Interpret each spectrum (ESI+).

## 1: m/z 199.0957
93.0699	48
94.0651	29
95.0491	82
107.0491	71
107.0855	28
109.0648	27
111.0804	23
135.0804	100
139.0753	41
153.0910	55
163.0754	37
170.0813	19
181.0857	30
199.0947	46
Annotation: Likely formula C10H14O4 ([M+H]+, ion C10H15O4+). RT = 61 s

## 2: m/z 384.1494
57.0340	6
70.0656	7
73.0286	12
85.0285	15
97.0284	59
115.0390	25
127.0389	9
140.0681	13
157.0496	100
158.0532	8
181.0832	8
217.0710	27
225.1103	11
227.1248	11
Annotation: Fragments: 157.0496 C7H9O4+, 97.0284 C5H5O2+. Likely formula C14H22O11 ([M+NH4]+, ion C14H26NO11+). RT = 63 s

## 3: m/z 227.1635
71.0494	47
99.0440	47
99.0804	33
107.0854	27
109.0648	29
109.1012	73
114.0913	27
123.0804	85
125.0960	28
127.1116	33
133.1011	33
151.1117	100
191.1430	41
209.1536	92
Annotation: Likely formula C13H22O3 ([M+H]+, ion C13H23O3+). RT = 63 s

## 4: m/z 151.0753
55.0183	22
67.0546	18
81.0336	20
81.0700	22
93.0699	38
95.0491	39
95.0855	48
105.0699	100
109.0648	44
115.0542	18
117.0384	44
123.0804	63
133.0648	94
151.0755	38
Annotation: The ion is C9H11O2+. RT = 64 s

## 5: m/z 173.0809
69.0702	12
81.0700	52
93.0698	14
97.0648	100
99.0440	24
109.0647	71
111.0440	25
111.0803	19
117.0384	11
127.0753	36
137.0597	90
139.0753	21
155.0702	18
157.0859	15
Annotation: The ion is C8H13O4+. RT = 65 s

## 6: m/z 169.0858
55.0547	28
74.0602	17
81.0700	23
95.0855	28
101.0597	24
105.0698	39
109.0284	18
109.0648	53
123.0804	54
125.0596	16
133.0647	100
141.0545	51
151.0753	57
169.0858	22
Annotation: Assigned ions: 151.0753 C9H11O2+, 141.0545 C7H9O3+, 133.0647 C9H9O+, 109.0648 C7H9O+. The ion is C9H13O3+. RT = 67 s

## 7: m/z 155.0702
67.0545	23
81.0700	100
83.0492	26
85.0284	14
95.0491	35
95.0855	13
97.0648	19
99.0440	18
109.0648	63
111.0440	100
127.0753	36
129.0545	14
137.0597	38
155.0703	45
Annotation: The ion is C8H11O3+. RT = 67 s

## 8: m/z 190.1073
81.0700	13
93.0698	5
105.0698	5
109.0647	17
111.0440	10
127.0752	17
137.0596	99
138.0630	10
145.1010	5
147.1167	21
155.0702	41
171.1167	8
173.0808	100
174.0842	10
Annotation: Likely formula C8H12O4 ([M+NH4]+, ion C8H16NO4+). RT = 69 s

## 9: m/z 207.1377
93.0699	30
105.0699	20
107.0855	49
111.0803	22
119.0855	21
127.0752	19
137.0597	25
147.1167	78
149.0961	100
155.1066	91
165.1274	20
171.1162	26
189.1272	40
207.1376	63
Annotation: The ion is C13H19O2+. RT = 69 s

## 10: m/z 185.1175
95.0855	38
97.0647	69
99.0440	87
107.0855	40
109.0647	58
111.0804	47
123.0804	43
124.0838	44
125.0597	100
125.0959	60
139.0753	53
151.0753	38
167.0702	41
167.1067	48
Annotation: Level 4: C10H17O3+. RT = 70 s

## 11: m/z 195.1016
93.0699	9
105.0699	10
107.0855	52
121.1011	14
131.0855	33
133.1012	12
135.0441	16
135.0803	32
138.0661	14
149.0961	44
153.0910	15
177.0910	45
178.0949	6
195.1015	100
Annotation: The ion is C11H15O3+. RT = 71 s

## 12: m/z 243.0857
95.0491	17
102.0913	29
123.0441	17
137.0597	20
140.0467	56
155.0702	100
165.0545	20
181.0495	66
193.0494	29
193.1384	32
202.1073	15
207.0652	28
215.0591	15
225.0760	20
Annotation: Formula only (level 4): C11H14O6, [M+H]+. RT = 71 s

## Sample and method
Organism: Homo sapiens
Instrument: Q Exactive
This injection: extract: ethanol-water (9:1); time: day 6; method: C18 reverse phase, positive ESI, Q Exactive; material: oral cavity swab
